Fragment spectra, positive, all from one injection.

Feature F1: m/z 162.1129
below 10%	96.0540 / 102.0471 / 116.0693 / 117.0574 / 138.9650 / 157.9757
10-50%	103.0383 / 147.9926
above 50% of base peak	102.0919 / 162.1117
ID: Best ion formula, uncertain: C7H16NO3+. (p = 0.90). Observed at 0.3 min.

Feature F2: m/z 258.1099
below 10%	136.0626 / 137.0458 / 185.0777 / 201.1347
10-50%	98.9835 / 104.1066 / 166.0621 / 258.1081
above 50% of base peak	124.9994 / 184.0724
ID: The ion is C8H21NO6P+. Likely class: Glycerophospholipids. (p = 1.00). Observed at 0.3 min.

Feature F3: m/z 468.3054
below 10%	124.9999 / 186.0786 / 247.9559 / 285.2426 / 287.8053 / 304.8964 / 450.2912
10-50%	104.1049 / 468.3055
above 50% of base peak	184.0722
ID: The ion is C22H47NO7P+. Likely class: Glycerophospholipids. (p = 0.93). Observed at 7.9 min.

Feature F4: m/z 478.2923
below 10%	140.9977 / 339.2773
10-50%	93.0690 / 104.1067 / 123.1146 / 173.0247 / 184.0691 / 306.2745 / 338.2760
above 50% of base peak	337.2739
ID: The ion is C23H45NO7P+. Likely class: Glycerophospholipids. (p = 0.97). Observed at 8.4 min.

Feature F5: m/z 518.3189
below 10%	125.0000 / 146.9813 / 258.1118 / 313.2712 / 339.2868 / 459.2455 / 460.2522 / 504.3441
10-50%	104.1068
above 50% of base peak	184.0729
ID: The ion is C24H50NNaO7P+. Likely class: Glycerophospholipids. (p = 1.00). Observed at 8.9 min.

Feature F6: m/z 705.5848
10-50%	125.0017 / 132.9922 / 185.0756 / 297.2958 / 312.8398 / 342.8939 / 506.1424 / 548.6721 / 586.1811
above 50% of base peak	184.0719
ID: Lipid: SM 34:0;O2 (C39H81N2O6P, [M+H]+). Observed at 12.8 min.

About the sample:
Source: Homo sapiens
Mass spectrometer: maXis
Preparation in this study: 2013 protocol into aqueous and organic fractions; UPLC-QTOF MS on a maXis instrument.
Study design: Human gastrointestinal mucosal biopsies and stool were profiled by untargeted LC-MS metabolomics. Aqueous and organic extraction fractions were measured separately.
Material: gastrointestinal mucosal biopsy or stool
Method: aqueous extract, maXis
Title: Human dataset
MassIVE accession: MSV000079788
